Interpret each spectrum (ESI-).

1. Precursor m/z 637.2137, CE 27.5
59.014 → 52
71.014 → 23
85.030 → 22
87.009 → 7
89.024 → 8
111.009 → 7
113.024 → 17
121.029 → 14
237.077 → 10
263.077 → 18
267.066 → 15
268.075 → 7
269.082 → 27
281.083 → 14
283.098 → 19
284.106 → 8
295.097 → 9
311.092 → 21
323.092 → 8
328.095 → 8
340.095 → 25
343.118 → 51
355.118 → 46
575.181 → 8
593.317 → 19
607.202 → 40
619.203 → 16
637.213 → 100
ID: Main product ions: 607.202 C29H35O14-, 355.118 C20H19O6-, 343.118 C19H19O6-, 269.082 C16H13O4-, 71.014 C3H3O2-, 59.014 C2H3O2-. Likely formula C30H38O15 ([M-H]-, ion C30H37O15-).

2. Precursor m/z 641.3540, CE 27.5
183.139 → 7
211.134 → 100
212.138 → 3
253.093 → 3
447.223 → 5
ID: Assigned ions: 447.223 C21H35O10-, 211.134 C12H19O3-, 183.139 C11H19O2-. Level 4: C33H53O12-.

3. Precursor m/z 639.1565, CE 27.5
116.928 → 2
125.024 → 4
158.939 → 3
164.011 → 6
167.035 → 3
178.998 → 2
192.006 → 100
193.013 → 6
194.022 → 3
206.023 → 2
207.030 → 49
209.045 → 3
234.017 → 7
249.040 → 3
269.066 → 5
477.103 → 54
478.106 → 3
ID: Peaks explained: 477.103 C22H21O12-, 269.066 C12H13O7-, 207.030 C10H7O5-. Likely formula C28H32O17 ([M-H]-, ion C28H31O17-).

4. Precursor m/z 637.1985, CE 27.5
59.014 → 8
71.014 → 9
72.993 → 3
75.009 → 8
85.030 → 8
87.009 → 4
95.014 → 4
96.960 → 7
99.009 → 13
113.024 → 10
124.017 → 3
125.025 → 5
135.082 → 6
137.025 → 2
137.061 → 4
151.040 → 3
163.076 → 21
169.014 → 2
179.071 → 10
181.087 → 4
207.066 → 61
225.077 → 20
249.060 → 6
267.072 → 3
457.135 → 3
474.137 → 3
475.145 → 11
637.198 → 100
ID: Fragment formulas: 475.145 C20H27O13-, 225.077 C11H13O5-, 207.066 C11H11O4-, 163.076 C10H11O2-, 113.024 C5H5O3-, 99.009 C4H3O3-. Tentative composition C26H37O18-.

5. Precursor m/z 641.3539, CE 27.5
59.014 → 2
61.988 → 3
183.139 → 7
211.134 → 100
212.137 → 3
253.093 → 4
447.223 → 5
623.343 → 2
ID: Assigned ions: 447.223 C21H35O10-, 253.093 C9H17O8-, 211.134 C12H19O3-, 183.139 C11H19O2-. Precursor ion composition C33H53O12-; no structure assigned.

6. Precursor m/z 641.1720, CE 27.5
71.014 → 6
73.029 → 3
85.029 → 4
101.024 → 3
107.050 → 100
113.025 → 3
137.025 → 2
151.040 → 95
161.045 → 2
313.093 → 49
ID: Main product ions: 313.093 C14H17O8-, 151.040 C8H7O3-, 107.050 C7H7O-. The ion is C28H33O17-.

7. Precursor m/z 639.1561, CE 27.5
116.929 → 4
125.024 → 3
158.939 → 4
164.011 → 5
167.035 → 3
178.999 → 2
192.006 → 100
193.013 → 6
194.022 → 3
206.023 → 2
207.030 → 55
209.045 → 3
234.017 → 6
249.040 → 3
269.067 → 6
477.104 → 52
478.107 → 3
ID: Likely formula C28H32O17 ([M-H]-, ion C28H31O17-).

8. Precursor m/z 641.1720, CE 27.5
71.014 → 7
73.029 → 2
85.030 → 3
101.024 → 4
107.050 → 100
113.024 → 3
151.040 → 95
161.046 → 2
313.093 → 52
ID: Assigned ions: 151.040 C8H7O3-, 107.050 C7H7O-. The ion is C28H33O17-.

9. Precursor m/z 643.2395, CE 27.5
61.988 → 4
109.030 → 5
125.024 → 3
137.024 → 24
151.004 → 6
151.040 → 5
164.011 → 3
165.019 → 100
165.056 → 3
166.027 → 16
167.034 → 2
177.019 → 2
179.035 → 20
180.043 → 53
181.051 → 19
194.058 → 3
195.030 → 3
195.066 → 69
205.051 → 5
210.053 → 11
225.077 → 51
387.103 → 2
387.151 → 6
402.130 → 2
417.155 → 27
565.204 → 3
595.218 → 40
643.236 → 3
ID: Fragments: 595.218 C32H35O11-, 225.077 C11H13O5-, 195.066 C10H11O4-, 165.019 C8H5O4-. The ion is C33H39O13-.

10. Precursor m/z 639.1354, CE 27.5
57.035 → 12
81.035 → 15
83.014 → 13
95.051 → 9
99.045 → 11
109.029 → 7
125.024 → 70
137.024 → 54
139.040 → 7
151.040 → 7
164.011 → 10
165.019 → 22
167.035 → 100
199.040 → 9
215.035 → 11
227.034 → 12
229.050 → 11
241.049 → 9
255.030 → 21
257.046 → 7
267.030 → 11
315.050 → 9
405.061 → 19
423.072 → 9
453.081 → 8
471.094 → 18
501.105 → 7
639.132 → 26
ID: Peaks explained: 167.035 C8H7O4-, 125.024 C6H5O3-. Likely formula C31H28O15 ([M-H]-, ion C31H27O15-).

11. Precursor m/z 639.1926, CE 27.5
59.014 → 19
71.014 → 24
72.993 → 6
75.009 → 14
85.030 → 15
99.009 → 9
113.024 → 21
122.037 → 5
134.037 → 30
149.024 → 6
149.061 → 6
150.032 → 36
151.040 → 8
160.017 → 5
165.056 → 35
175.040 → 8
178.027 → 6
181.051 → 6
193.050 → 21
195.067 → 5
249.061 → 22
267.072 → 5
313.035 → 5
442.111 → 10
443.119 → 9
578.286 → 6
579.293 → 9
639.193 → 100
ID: Assigned ions: 249.061 C9H13O8-, 165.056 C9H9O3-, 71.014 C3H3O2-. Likely formula C29H36O16 ([M-H]-, ion C29H35O16-).
Chance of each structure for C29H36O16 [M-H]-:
COc1cc(C(O)C(CO)Oc2ccc(C=CC(=O)OCC(O)COC3OC(C(=O)O)C(O)C(O)C3O)cc2OC)ccc1O, p=43%
none of these, p=57%

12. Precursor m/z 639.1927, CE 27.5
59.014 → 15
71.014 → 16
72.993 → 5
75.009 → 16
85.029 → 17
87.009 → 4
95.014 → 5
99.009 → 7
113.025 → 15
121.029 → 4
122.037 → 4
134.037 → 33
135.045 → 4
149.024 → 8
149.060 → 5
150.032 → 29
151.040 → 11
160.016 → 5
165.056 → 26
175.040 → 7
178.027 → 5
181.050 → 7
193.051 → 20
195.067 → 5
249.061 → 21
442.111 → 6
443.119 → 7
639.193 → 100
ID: Fragments: 249.061 C9H13O8-, 165.056 C9H9O3-. Likely formula C29H36O16 ([M-H]-, ion C29H35O16-).
Chance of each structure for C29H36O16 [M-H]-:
COc1cc(C(O)C(CO)Oc2ccc(C=CC(=O)OCC(O)COC3OC(C(=O)O)C(O)C(O)C3O)cc2OC)ccc1O, p=43%
none of these, p=57%

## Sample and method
Study organism: Ardisia japonica
MS platform: Q Exactive
Study: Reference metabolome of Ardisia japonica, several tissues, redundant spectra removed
